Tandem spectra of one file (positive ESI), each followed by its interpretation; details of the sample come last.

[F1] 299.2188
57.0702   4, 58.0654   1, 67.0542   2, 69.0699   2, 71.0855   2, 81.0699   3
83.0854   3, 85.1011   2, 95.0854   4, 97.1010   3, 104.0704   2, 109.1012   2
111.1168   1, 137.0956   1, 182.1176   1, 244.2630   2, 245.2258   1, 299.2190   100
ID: Likely formula C15H32O4 ([M+Na]+, ion C15H32NaO4+). Another ion of the same compound would help confirm this. Elutes at 364 s.
Peaks: 299.2190: C15H32NaO4+ (precursor); 137.0956: C9H13O+; 111.1168: C8H15+; 109.1012: C8H13+; 97.1010: C7H13+; 95.0854: C7H11+; 85.1011: C6H13+; 83.0854: C6H11+; 81.0699: C6H9+; 71.0855: C5H11+; 69.0699: C5H9+; 67.0542: C5H7+; 57.0702: C4H9+

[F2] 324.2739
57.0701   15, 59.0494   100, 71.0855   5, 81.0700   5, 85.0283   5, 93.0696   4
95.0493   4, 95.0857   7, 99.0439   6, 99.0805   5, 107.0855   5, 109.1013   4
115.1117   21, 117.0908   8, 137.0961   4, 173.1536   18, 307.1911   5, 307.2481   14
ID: Likely formula C16H34O5 ([M+NH4]+, ion C16H38NO5+). Elutes at 323 s.
Chance of each structure for C16H34O5 [M+NH4]+: 3-[3-[3-(3-butoxypropoxy)propoxy]propoxy]propan-1-ol, CCCCOCCCOCCCOCCCOCCCO: 0.30; CCCCOCC(C)OCC(C)OCC(C)OCC(C)O: 0.20; 2-[2-[2-(2-butoxypropoxy)propoxy]propoxy]propan-1-ol, CCCCOC(C)COC(C)COC(C)COC(C)CO: 0.03; none of these: 0.47
Peaks: 307.2481: C16H35O5+ loss of NH3; 173.1536: C10H21O2+; 137.0961: C9H13O+; 117.0908: C6H13O2+; 115.1117: C7H15O+; 109.1013: C8H13+; 107.0855: C8H11+; 99.0805: C6H11O+; 99.0439: C5H7O2+; 95.0857: C7H11+; 95.0493: C6H7O+; 93.0696: C7H9+; 85.0283: C4H5O2+; 81.0700: C6H9+; 71.0855: C5H11+; 59.0494: C3H7O+; 57.0701: C4H9+

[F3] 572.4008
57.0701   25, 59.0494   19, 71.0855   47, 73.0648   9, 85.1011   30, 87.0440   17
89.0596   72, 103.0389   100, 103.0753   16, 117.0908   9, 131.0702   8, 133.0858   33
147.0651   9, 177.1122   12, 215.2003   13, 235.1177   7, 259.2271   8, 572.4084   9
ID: Likely formula C27H54O11 ([M+NH4]+, ion C27H58NO11+). Elutes at 373 s.
Chance of each structure for C27H54O11 [M+NH4]+: CCCCCCCCCOCCOCCOCCOCCOCCOCCOCCOCCOCC(=O)O (in silico): 0.21; none of these: 0.79
Peaks: 259.2271: C15H31O3+; 235.1177: C10H19O6+; 215.2003: C13H27O2+; 177.1122: C8H17O4+; 147.0651: C6H11O4+; 133.0858: C6H13O3+; 131.0702: C6H11O3+; 117.0908: C6H13O2+; 103.0753: C5H11O2+; 103.0389: C4H7O3+; 89.0596: C4H9O2+; 87.0440: C4H7O2+; 85.1011: C6H13+; 73.0648: C4H9O+; 71.0855: C5H11+; 59.0494: C3H7O+; 57.0701: C4H9+

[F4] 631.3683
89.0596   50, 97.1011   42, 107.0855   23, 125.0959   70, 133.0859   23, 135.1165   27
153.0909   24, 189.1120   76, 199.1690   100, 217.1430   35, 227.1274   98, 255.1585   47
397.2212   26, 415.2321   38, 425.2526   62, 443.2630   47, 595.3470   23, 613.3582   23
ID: Ion formula C32H55O12+; adduct and structure open. Likely class: Glycerolipids. Elutes at 373 s.
Peaks: 613.3582: C32H53O11+ loss of H2O; 595.3470: C32H51O10+ loss of 2 H2O; 443.2630: C23H39O8+; 425.2526: C23H37O7+; 415.2321: C21H35O8+; 397.2212: C21H33O7+; 255.1585: C14H23O4+; 227.1274: C12H19O4+; 217.1430: C11H21O4+; 199.1690: C12H23O2+; 189.1120: C9H17O4+; 153.0909: C9H13O2+; 135.1165: C10H15+; 133.0859: C6H13O3+; 125.0959: C8H13O+; 107.0855: C8H11+; 97.1011: C7H13+; 89.0596: C4H9O2+

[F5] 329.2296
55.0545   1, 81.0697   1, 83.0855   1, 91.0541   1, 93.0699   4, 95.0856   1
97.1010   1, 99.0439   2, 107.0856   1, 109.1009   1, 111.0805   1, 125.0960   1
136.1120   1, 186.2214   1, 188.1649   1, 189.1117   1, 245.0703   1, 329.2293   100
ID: Likely formula C16H34O5 ([M+Na]+, ion C16H34NaO5+). Likely class: Organooxygen compounds. Another ion of the same compound would help confirm this. Elutes at 323 s.
Peaks: 329.2293: C16H34NaO5+ (precursor); 189.1117: C9H17O4+; 125.0960: C8H13O+; 111.0805: C7H11O+; 109.1009: C8H13+; 107.0856: C8H11+; 99.0439: C5H7O2+; 97.1010: C7H13+; 95.0856: C7H11+; 93.0699: C7H9+; 91.0541: C7H7+; 83.0855: C6H11+; 81.0697: C6H9+; 55.0545: C4H7+

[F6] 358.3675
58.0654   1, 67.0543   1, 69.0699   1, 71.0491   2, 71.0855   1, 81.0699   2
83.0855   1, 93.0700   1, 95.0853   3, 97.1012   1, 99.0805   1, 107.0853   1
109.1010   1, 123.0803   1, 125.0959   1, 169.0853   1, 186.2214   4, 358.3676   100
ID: Best ion formula, uncertain: C22H48NO2+. Elutes at 329 s.
Peaks: 358.3676: C22H48NO2+ (precursor); 186.2214: C12H28N+; 125.0959: C8H13O+; 109.1010: C8H13+; 107.0853: C8H11+; 99.0805: C6H11O+; 97.1012: C7H13+; 95.0853: C7H11+; 93.0700: C7H9+; 83.0855: C6H11+; 81.0699: C6H9+; 71.0855: C5H11+; 71.0491: C4H7O+; 69.0699: C5H9+; 67.0543: C5H7+; 58.0654: C3H8N+

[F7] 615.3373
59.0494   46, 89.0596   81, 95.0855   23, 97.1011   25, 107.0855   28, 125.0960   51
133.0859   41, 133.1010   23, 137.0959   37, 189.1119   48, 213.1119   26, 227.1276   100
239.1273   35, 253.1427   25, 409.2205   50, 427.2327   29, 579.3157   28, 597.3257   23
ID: Likely formula C31H50O12 ([M+H]+, ion C31H51O12+). Elutes at 354 s.
Peaks: 597.3257: C31H49O11+ loss of H2O; 579.3157: C31H47O10+ loss of 2 H2O; 427.2327: C22H35O8+; 409.2205: C22H33O7+; 253.1427: C14H21O4+; 239.1273: C13H19O4+; 227.1276: C12H19O4+; 213.1119: C11H17O4+; 189.1119: C9H17O4+; 137.0959: C9H13O+; 133.1010: C10H13+; 133.0859: C6H13O3+; 125.0960: C8H13O+; 107.0855: C8H11+; 97.1011: C7H13+; 95.0855: C7H11+; 89.0596: C4H9O2+; 59.0494: C3H7O+

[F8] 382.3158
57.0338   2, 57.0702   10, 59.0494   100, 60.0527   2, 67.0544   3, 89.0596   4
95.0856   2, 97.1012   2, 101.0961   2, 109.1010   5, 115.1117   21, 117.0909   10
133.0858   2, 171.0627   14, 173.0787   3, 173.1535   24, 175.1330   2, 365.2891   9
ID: Likely formula C19H40O6 ([M+NH4]+, ion C19H44NO6+). Likely class: Organooxygen compounds. Elutes at 350 s.
Chance of each structure for C19H40O6 [M+NH4]+: 5,8,11,14-tetramethyl-4,7,10,13,16-pentaoxaicosan-2-ol, CCCCOCC(C)OCC(C)OCC(C)OCC(C)OCC(C)O: 0.21; CCCCOC(C)COC(C)COC(C)COC(C)COC(C)CO: 0.10; CC(C)COC(C)COC(C)COC(C)COC(C)COC(C)CO: 0.06; none of these: 0.63
Peaks: 365.2891: C19H41O6+ loss of NH3; 173.1535: C10H21O2+; 117.0909: C6H13O2+; 115.1117: C7H15O+; 109.1010: C8H13+; 59.0494: C3H7O+; 57.0702: C4H9+

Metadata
Source given for the study: built environment
Mass spectrometer: Q Exactive
This injection: setting: office building; material: vinyl surface swab; extract: 50% ethanol; surface location: floor_addIfOfficeOrLab; method: C18 positive ESI Q Exactive Plus
Data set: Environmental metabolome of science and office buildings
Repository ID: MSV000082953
